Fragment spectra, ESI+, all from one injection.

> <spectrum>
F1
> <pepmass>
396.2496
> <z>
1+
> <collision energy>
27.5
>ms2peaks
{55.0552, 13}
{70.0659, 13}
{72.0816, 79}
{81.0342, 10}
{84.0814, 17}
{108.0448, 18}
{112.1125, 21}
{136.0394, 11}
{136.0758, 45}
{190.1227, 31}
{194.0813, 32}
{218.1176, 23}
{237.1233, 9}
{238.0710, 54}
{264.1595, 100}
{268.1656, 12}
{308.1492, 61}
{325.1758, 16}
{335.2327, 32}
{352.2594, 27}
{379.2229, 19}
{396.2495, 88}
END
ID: Fragment formulas: 335.2327 C19H31N2O3+, 308.1492 C16H22NO5+, 264.1595 C15H22NO3+, 238.0710 C11H12NO5+, 136.0758 C8H10NO+, 72.0816 C4H10N+. Likely formula C20H33N3O5 ([M+H]+, ion C20H34N3O5+).

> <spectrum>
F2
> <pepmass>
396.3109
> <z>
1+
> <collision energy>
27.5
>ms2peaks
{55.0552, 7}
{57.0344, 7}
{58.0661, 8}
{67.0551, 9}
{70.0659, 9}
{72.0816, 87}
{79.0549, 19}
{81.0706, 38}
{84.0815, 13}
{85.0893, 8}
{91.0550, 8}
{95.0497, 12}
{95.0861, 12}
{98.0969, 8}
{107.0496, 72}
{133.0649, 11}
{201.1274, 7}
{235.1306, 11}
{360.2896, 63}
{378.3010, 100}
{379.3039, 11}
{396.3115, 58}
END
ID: Main product ions: 378.3010 C23H40NO3+, 72.0816 C4H10N+. The ion is C23H42NO4+.

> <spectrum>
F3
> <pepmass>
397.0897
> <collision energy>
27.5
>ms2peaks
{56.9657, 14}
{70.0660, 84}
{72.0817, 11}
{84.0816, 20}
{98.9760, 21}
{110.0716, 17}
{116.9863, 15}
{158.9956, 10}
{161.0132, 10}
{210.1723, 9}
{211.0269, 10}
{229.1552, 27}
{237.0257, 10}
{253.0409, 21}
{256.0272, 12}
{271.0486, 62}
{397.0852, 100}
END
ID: Unknown.

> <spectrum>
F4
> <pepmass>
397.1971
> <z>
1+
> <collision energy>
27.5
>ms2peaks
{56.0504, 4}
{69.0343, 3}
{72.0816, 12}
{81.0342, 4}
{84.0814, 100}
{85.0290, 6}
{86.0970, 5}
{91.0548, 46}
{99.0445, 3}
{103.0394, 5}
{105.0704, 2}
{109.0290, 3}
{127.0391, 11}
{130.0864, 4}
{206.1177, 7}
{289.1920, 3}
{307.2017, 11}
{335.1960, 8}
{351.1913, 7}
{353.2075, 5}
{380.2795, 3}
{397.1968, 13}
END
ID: Main product ions: 307.2017 C17H27N2O3+, 91.0548 C7H7+, 84.0814 C5H10N+, 72.0816 C4H10N+. Best ion formula, uncertain: C19H29N2O7+.

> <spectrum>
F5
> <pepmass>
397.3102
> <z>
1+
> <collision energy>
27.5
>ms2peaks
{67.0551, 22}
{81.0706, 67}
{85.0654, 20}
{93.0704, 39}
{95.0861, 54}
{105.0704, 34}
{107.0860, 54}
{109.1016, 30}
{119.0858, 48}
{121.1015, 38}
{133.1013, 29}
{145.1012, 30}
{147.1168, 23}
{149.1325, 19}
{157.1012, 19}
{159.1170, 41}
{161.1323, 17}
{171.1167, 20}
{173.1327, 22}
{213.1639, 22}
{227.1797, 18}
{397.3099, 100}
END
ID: Main product ions: 119.0858 C9H11+, 107.0860 C8H11+, 95.0861 C7H11+, 81.0706 C6H9+. The ion is C27H41O2+. Likely class: Steroids and steroid derivatives.
Ranked candidates: 3beta,7alpha-Dihydroxy-5-cholestenoate, CC(CCCC(C)C1CCC2C3C(O)C=C4CC(O)CCC4(C)C3CCC12C)C(=O)O as [M+H-2H2O]+: 22%; CC(CCCC(C)C1CCC2C3C=CC4=CC(O)CCC4(C)C3CCC12C)C(=O)O as [M+H-H2O]+: 4%; 3beta,4beta-dihydroxycholest-5-en-26-oate, CC(CCCC(C)C1CCC2C3CC=C4C(O)C(O)CCC4(C)C3CCC12C)C(=O)O as [M+H-2H2O]+: 4%; something else: 70%

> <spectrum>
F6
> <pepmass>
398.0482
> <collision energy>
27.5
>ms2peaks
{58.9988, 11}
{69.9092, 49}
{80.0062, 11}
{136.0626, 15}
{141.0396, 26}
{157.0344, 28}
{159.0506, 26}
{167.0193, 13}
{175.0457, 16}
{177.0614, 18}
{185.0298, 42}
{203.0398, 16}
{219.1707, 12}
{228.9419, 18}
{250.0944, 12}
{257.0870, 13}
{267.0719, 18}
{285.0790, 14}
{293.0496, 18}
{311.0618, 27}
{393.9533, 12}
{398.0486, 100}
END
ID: Unassigned.

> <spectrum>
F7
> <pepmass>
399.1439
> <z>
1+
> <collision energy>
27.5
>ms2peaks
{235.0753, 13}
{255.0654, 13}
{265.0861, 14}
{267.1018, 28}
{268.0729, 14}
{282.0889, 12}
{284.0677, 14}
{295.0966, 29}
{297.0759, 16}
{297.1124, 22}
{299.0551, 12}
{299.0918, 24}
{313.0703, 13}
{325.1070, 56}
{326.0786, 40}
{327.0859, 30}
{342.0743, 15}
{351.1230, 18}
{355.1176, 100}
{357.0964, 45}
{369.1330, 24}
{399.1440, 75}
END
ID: Fragment formulas: 355.1176 C20H19O6+, 325.1070 C19H17O5+. The ion is C22H23O7+.

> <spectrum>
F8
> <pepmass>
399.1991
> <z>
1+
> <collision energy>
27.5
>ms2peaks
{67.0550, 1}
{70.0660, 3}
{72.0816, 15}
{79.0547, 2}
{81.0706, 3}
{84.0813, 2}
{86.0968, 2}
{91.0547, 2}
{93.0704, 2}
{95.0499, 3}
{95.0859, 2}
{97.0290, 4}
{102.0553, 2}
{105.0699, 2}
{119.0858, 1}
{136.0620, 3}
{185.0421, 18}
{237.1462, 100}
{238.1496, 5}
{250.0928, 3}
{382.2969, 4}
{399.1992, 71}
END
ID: Likely formula C18H32O8 ([M+Na]+, ion C18H32NaO8+). Likely class: Fatty Acyls.

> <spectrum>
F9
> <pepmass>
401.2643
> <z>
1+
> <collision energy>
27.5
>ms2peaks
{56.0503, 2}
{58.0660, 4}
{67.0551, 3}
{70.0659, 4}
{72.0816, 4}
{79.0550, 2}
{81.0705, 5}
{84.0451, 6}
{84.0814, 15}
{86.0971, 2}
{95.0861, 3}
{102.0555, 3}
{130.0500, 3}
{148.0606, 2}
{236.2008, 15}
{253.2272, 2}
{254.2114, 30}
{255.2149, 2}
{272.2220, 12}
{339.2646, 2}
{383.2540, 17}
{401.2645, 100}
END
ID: Assigned ions: 383.2540 C20H35N2O5+, 272.2220 C15H30NO3+, 254.2114 C15H28NO2+, 236.2008 C15H26NO+, 84.0814 C5H10N+, 84.0451 C4H6NO+. Best ion formula, uncertain: C20H37N2O6+.
Ranked candidates for C20H36N2O6 [M+H]+: CCCCCCCCCCCC(=O)C(C(=O)O)N(C)C(=O)C(N)CCC(=O)O: 10%; something else: 90%

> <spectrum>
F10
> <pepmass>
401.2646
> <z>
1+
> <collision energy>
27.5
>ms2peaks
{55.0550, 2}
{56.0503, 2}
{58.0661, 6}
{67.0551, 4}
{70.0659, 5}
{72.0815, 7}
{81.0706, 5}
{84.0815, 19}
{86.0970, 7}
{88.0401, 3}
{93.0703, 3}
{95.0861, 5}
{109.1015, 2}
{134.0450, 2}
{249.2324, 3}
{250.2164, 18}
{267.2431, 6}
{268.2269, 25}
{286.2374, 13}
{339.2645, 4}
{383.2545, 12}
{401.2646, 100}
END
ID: Likely formula C20H36N2O6 ([M+H]+, ion C20H37N2O6+). Likely class: Carboxylic acids and derivatives.
Ranked candidates for C20H36N2O6 [M+H]+: CC1NC(CCCCCCCCCC(=O)NC(CC(=O)O)C(=O)O)CCC1O (in silico): 8%; CC1C(O)CCC(CCCCCCCCC(=O)NC(CC(=O)O)C(=O)O)N1C (in silico): 3%; something else: 89%

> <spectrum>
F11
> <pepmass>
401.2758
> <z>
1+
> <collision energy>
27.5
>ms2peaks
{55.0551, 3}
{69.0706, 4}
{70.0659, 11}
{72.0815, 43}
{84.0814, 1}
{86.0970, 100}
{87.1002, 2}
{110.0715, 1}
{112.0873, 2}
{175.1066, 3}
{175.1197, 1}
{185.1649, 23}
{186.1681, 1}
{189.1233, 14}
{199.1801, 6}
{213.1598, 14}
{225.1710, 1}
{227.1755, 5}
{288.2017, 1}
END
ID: Fragments: 185.1649 C10H21N2O+, 86.0970 C5H12N+, 72.0815 C4H10N+. Likely formula C19H36N4O5 ([M+H]+, ion C19H37N4O5+).

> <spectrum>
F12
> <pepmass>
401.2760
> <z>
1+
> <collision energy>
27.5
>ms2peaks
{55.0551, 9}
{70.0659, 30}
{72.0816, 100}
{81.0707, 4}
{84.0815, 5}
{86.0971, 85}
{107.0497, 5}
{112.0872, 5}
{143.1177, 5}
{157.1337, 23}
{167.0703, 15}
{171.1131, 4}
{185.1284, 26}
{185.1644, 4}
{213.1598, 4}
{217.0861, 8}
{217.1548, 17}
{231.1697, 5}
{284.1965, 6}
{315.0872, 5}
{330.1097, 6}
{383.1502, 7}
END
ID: Likely formula C19H36N4O5 ([M+H]+, ion C19H37N4O5+).

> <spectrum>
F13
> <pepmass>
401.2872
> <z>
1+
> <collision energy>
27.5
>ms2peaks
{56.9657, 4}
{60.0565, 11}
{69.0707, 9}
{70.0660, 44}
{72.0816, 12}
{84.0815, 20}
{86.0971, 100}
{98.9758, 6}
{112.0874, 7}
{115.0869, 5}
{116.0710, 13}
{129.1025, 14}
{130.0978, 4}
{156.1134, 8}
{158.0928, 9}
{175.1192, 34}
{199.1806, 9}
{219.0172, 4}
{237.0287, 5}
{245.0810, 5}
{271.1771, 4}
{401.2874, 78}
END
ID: Main product ions: 86.0971 C5H12N+, 70.0660 C4H8N+. [M+H]+ of C18H36N6O4: leucylisoleucylarginine, CCC(C)C(NC(=O)C(N)CC(C)C)C(=O)NC(CCCN=C(N)N)C(=O)O, or an isomer much like it. Likely class: Polypeptides.
Ranked candidates for C18H36N6O4 [M+H]+: leucylleucylarginine, CC(C)CC(N)C(=O)NC(CC(C)C)C(=O)NC(CCCN=C(N)N)C(=O)O: 13%; leucylisoleucylarginine, CCC(C)C(NC(=O)C(N)CC(C)C)C(=O)NC(CCCN=C(N)N)C(=O)O: 5%; something else: 82%

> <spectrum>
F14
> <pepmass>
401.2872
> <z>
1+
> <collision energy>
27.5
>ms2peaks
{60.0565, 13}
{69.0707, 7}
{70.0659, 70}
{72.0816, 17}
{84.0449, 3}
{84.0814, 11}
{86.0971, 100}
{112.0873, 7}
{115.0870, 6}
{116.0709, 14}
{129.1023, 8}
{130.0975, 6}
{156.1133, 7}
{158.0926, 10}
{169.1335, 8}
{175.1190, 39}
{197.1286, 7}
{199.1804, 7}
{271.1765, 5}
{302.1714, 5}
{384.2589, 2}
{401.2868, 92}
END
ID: Marker ions: 86.0971 leucine/isoleucine immonium. Putatively leucylisoleucylarginine (C18H36N6O4, [M+H]+): CCC(C)C(NC(=O)C(N)CC(C)C)C(=O)NC(CCCN=C(N)N)C(=O)O Could also be leucylleucylarginine (CC(C)CC(N)C(=O)NC(CC(C)C)C(=O)NC(CCCN=C(N)N)C(=O)O).

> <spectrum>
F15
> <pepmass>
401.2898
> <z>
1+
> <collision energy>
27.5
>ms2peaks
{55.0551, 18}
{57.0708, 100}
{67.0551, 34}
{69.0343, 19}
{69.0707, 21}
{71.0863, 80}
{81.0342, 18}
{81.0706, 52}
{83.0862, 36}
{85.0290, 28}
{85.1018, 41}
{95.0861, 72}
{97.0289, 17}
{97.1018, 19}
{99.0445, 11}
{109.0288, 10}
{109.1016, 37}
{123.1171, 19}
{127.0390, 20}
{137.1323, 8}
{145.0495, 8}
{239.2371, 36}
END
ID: Fragment formulas: 109.1016 C8H13+, 95.0861 C7H11+, 85.1018 C6H13+, 81.0706 C6H9+, 71.0863 C5H11+, 57.0708 C4H9+. The ion is C22H41O6+.

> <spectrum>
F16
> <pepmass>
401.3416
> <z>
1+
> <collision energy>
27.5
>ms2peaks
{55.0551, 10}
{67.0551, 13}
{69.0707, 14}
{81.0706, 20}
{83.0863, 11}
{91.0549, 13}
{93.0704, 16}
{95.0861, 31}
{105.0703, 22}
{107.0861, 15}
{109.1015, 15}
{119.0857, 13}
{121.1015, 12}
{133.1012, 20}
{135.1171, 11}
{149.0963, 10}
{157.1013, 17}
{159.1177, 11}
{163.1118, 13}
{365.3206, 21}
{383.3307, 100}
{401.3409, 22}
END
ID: Fragments: 383.3307 C27H43O+, 105.0703 C8H9+, 95.0861 C7H11+. The ion is C27H45O2+.

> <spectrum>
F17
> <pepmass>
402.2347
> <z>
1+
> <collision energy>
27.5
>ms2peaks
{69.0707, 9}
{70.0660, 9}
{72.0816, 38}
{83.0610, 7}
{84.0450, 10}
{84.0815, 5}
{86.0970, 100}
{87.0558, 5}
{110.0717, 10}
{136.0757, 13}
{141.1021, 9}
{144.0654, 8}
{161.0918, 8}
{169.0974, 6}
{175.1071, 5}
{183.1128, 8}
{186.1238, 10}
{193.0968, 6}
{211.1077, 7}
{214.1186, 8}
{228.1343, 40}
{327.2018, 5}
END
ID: Assigned ions: 228.1343 C10H18N3O3+, 186.1238 C8H16N3O2+, 136.0757 C8H10NO+, 86.0970 C5H12N+, 84.0450 C4H6NO+, 72.0816 C4H10N+. Likely formula C17H31N5O6 ([M+H]+, ion C17H32N5O6+).

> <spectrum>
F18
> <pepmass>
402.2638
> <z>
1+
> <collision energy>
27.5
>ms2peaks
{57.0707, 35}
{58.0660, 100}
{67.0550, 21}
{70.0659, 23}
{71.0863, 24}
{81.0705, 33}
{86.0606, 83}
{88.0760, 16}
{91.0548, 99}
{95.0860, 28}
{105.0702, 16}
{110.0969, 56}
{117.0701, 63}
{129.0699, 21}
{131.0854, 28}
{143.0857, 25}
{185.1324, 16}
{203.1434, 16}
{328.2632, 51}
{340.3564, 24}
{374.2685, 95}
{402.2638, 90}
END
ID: Assigned ions: 328.2632 C22H34NO+, 117.0701 C9H9+, 110.0969 C7H12N+, 91.0548 C7H7+, 86.0606 C4H8NO+, 58.0660 C3H8N+. The ion is C24H36NO4+.

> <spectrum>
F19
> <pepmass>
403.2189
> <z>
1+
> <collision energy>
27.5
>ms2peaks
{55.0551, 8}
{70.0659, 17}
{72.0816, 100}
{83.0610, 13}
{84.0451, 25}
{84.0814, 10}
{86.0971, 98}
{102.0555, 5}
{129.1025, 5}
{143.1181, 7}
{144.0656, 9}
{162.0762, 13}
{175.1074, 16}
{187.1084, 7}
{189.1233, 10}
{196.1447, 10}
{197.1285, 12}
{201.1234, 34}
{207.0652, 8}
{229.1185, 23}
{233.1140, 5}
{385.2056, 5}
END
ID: Fragments: 201.1234 C9H17N2O3+, 86.0971 C5H12N+, 84.0451 C4H6NO+, 72.0816 C4H10N+. Likely formula C17H30N4O7 ([M+H]+, ion C17H31N4O7+). Likely class: Polypeptides.

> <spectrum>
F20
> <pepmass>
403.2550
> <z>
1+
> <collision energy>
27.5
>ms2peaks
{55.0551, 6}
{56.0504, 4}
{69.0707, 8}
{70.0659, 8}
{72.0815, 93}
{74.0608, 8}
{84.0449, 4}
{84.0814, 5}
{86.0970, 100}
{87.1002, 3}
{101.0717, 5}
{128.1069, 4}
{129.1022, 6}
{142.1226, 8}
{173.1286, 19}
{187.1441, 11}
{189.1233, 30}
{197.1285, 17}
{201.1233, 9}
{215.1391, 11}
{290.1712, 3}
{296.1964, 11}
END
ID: Peaks explained: 189.1233 C8H17N2O3+, 173.1286 C8H17N2O2+, 86.0970 C5H12N+, 72.0815 C4H10N+. Likely formula C18H34N4O6 ([M+H]+, ion C18H35N4O6+).

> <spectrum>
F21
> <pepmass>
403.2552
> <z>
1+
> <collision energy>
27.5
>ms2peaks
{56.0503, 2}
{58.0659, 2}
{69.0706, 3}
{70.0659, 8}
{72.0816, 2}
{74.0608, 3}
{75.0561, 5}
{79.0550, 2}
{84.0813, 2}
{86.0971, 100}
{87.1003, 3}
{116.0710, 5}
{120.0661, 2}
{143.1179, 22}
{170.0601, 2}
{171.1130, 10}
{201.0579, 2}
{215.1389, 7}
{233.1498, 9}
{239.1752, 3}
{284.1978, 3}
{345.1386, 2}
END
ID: Fragments: 233.1498 C10H21N2O4+, 171.1130 C8H15N2O2+, 143.1179 C7H15N2O+, 86.0971 C5H12N+. Likely formula C18H34N4O6 ([M+H]+, ion C18H35N4O6+).

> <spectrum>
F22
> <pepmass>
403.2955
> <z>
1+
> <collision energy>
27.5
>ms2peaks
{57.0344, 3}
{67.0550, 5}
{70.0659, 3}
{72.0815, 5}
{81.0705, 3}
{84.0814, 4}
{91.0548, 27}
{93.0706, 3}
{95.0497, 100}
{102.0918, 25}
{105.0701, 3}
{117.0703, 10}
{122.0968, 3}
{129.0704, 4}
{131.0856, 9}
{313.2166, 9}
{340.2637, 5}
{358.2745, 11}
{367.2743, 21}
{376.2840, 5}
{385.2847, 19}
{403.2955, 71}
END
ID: Peaks explained: 385.2847 C24H37N2O2+, 367.2743 C24H35N2O+, 358.2745 C23H36NO2+, 102.0918 C5H12NO+, 95.0497 C6H7O+, 91.0548 C7H7+. Best ion formula, uncertain: C24H39N2O3+.

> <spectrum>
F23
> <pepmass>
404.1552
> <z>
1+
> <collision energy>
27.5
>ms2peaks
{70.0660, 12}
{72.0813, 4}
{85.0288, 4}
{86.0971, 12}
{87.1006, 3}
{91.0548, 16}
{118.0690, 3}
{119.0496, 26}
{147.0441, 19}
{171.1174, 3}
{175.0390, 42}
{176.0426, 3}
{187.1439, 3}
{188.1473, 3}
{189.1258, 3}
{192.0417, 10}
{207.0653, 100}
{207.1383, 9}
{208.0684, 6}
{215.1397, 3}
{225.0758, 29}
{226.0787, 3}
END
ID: Assigned ions: 225.0758 C11H13O5+, 207.0653 C11H11O4+, 175.0390 C10H7O3+, 147.0441 C9H7O2+, 119.0496 C8H7O+, 91.0548 C7H7+. The ion is C17H26NO10+.

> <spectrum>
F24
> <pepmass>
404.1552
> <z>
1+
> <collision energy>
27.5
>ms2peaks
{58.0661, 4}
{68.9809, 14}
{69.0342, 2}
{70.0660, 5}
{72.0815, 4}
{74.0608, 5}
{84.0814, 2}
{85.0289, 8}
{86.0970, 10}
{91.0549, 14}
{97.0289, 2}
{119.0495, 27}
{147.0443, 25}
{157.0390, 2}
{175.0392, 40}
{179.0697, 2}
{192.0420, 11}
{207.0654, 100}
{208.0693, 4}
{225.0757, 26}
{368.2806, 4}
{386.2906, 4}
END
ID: Fragments: 225.0757 C11H13O5+, 207.0654 C11H11O4+, 175.0392 C10H7O3+, 147.0443 C9H7O2+, 119.0495 C8H7O+, 91.0549 C7H7+. The ion is C17H26NO10+.

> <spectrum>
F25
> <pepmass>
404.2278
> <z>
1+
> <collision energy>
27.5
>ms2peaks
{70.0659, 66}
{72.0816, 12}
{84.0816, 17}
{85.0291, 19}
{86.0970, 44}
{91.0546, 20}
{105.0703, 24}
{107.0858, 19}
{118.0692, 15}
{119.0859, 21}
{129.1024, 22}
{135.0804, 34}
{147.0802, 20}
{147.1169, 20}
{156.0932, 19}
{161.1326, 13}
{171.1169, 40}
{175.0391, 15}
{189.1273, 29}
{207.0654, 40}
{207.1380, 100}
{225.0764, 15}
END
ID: Assigned ions: 207.1380 C13H19O2+, 207.0654 C11H11O4+, 189.1273 C13H17O+, 171.1169 C13H15+, 135.0804 C9H11O+, 105.0703 C8H9+. The ion is C19H34NO8+. Likely class: Prenol lipids.
